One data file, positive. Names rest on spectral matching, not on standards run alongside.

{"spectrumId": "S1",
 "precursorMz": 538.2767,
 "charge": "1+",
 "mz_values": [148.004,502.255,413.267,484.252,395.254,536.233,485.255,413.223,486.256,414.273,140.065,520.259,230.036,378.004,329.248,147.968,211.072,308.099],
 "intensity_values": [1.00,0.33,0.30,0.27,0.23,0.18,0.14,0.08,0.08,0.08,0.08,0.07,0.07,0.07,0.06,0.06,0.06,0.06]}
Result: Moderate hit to Taurocholic acid, CC(CCC(O)=NCCS(=O)(=O)O)C1CCC2C3C(O)CC4CC(O)CCC4(C)C3CC(O)C12C; C26H45NO7S as [M+Na]+. The formula is firmer than the structure. (Lipids and lipid-like molecules / Steroids and steroid derivatives). Retention time: 271 s.

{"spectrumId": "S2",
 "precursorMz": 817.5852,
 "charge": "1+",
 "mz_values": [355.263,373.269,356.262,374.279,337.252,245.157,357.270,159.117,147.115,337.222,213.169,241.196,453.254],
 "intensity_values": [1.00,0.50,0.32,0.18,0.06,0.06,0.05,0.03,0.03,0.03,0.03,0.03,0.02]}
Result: Ion formula C48H81O10+; adduct and structure open. Retention time: 299 s.
Peaks:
- 373.269 = C24H37O3+
- 355.263 = C24H35O2+
- 337.252 = C24H33O+
Ranked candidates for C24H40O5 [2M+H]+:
- cholic acid, CC(CCC(=O)O)C1CCC2C3C(O)CC4CC(O)CCC4(C)C3CC(O)C12C 0.30
- not listed 0.70

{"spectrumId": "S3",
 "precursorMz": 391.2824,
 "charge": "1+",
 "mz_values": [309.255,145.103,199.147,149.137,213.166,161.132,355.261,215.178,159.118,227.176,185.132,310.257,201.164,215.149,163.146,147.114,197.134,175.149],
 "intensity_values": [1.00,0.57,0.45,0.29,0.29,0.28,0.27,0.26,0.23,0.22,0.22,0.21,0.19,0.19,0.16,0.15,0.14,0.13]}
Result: Formula C24H38O4, ion [M+H]+. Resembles 12-Ketolithocholic acid (CC(CCC(=O)O)C1CCC2C3CCC4CC(O)CCC4(C)C3CC(=O)C12C) but not peak for peak; possibly an isomer. Retention time: 321 s.
Peaks:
- 355.261 = C24H35O2+
- 309.255 = C23H33+
- 215.178 = C16H23+
- 213.166 = C16H21+
- 201.164 = C15H21+
- 199.147 = C15H19+
- 197.134 = C15H17+
- 185.132 = C14H17+
- 175.149 = C13H19+
- 161.132 = C12H17+
- 159.118 = C12H15+
- 145.103 = C11H13+

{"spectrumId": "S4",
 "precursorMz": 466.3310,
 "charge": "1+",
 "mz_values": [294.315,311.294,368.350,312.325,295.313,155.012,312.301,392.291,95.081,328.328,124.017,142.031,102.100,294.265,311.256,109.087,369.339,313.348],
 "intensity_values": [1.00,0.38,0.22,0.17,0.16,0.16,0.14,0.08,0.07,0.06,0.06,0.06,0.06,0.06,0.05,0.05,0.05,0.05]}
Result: Ion formula C23H49NO6P+; adduct and structure open. Retention time: 394 s.
Peaks:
- 392.291 = C20H43NO4P+
- 369.339 = C23H45O3+
- 368.350 = C23H46NO2+
- 313.348 = C21H45O+
- 312.325 = C20H42NO+
- 311.294 = C20H39O2+
- 311.256 = C19H35O3+
- 294.315 = C20H40N+

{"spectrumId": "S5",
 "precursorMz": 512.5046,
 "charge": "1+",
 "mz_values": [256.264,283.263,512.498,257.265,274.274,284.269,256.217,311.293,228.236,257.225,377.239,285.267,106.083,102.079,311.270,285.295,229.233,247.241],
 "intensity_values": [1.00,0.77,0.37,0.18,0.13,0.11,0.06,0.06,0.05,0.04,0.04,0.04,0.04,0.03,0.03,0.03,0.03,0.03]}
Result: Ion formula C32H66NO3+; adduct and structure open. Retention time: 453 s.
Peaks:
- 512.498 = precursor
- 311.293 = C20H39O2+
- 283.263 = C18H35O2+
- 274.274 = C16H36NO2+
- 257.225 = C19H29+
- 256.264 = C16H34NO+

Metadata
Source given for the study: animalia
Instrument: maXis
Preparation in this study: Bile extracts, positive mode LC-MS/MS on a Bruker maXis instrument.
Method: positive mode LC-MS/MS, maXis
Material: bile
Dataset: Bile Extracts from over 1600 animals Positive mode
Keywords: Bile Acids, Animals, Bile Salts
MassIVE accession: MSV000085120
